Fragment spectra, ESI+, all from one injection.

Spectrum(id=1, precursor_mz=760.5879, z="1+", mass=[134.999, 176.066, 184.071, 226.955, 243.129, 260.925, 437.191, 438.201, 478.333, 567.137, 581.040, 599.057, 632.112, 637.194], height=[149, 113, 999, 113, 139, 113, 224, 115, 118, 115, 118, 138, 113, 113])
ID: Level 3: PC 34:1 | C42H82NO8P | [M+H]+. Retention time: 6.0 min.

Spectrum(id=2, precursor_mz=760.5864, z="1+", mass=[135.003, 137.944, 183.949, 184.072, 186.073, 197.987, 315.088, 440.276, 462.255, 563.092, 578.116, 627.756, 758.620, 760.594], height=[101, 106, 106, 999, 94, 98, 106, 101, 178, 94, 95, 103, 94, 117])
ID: phosphatidylcholine; PC 34:1; C42H82NO8P; [M+H]+. Retention time: 6.4 min.
Peaks:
440.276 C20H43NO7P+

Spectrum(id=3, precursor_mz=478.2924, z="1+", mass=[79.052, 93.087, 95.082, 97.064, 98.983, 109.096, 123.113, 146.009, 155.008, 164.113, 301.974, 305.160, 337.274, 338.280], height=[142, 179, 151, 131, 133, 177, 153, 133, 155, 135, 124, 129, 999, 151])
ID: Level 3: LPE 18:2 | C23H44NO7P | [M+H]+. Double-bond position and branching are not determined. Retention time: 6.5 min.
Peaks:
97.064 C6H9O+
98.983 H4O4P+
337.274 C21H37O3+

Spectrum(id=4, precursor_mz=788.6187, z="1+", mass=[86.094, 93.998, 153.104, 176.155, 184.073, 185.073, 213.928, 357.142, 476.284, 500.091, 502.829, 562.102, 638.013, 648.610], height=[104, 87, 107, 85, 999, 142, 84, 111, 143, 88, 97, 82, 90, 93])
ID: PC 36:1, C44H86NO8P, [M+H]+; phosphatidylcholine by its class-specific fragments. Retention time: 6.6 min.

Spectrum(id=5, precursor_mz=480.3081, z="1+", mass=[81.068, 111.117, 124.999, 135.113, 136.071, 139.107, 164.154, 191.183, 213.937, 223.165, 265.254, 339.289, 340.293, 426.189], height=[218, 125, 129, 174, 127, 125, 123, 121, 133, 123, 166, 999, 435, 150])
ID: [M+H]+ of LPE 18:1, C23H46NO7P (rule-based lipid annotation). Retention time: 6.7 min.
Peaks:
111.117 C8H15+
265.254 C18H33O+
339.289 C21H39O3+

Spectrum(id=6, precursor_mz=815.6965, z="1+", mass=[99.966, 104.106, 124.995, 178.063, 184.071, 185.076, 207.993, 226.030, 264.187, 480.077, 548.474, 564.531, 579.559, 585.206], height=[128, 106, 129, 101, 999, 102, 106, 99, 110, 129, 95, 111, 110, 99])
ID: Level 3: SM 42:1;O2 | C47H95N2O6P | [M+H]+. Retention time: 7.0 min.
Peaks:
104.106 C5H14NO+
178.063 C6H13NO3P+
564.531 C36H70NO3+

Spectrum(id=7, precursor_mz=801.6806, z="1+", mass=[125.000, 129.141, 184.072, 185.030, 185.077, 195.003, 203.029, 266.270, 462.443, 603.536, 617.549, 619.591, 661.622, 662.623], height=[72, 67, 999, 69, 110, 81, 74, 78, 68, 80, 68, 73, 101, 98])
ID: sphingomyelin; SM 41:1;O2; C46H93N2O6P; [M+H]+. Retention time: 7.6 min.
Peaks:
125.000 C2H6O4P+
662.623 C39H85NO4P+

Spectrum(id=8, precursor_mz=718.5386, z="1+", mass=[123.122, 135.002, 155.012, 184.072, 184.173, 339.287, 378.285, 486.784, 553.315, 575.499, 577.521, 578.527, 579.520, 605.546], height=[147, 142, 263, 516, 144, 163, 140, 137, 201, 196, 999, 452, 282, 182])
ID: The ion is C39H77NO8P+. Likely class: Glycerophospholipids. (p = 0.98). Retention time: 7.7 min.
Peaks:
339.287 C21H39O3+
575.499 C37H67O4+
577.521 C37H69O4+

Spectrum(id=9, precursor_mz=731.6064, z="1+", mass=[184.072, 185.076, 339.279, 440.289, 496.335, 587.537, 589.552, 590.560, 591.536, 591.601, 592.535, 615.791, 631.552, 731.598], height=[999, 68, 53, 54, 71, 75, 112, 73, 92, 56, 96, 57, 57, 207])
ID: Lipid: SM 36:1;O2 (C41H83N2O6P, [M+H]+). Retention time: 8.0 min.
Peaks:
590.560 C35H77NO3P+
631.552 C36H76N2O4P+
731.598 C41H84N2O6P+ precursor

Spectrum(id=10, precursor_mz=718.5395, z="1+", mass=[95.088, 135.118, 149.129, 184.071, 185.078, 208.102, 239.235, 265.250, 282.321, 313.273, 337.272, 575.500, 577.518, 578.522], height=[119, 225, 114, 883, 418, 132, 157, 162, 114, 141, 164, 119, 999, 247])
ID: The ion is C39H77NO8P+. Likely class: Glycerophospholipids. (p = 1.00). Retention time: 8.3 min.
Peaks:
239.235 C16H31O+
265.250 C18H33O+
313.273 C19H37O3+
337.272 C21H37O3+
575.500 C37H67O4+
577.518 C37H69O4+

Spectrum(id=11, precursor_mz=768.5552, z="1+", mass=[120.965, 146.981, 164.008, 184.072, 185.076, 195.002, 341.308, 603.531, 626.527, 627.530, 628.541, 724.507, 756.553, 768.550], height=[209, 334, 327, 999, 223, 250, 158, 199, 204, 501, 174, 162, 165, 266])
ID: The ion is C43H79NO8P+. Likely class: Glycerophospholipids. (p = 0.95). Retention time: 10.0 min.
Peaks:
603.531 C39H71O4+
626.527 C37H73NO4P+
627.530 C41H71O4+
628.541 C37H75NO4P+
768.550 C43H79NO8P+ precursor

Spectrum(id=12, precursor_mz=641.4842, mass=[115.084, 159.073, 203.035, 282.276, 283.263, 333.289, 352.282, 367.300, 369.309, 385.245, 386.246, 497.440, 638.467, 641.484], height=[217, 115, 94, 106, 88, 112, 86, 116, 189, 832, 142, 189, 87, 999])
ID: No annotation. Retention time: 11.0 min.

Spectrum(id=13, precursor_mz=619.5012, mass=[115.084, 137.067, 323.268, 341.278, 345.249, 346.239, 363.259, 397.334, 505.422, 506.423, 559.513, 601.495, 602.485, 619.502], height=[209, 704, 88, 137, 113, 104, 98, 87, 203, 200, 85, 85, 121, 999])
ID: Unassigned. Retention time: 11.1 min.

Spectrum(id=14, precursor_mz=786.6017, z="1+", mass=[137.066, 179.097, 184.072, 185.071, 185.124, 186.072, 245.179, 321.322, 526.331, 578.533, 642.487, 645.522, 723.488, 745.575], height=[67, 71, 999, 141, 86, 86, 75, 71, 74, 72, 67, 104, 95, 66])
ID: The ion is C44H85NO8P+. Likely class: Glycerophospholipids. (p = 0.96). Retention time: 12.0 min.
Peaks:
645.522 C37H74O6P+
745.575 C42H82O8P+ (loss of C2H3N)

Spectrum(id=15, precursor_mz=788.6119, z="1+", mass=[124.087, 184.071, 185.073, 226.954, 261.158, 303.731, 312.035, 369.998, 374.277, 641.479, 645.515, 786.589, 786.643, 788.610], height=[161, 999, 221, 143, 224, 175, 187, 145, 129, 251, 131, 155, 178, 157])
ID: [M+H]+ of PC 36:1, C44H86NO8P (rule-based lipid annotation). Retention time: 12.6 min.

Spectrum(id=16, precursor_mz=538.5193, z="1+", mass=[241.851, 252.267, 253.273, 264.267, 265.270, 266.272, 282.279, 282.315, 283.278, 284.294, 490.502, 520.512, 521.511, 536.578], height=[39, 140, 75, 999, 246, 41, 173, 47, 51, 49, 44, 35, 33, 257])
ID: ceramide; Cer 18:1;O2/16:0; C34H67NO3; [M+H]+. Retention time: 12.6 min.
Peaks:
252.267 C17H34N+
264.267 C18H34N+
282.279 C18H36NO+
282.315 C19H40N+
284.294 C18H38NO+

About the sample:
Organism listed for the study: Homo sapiens
Mass spectrometer: maXis
Preparation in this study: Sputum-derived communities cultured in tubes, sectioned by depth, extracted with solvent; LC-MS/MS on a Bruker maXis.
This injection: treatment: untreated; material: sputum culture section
Project: 3D WinCF Tubes
Keywords: cystic fibrosis
Repository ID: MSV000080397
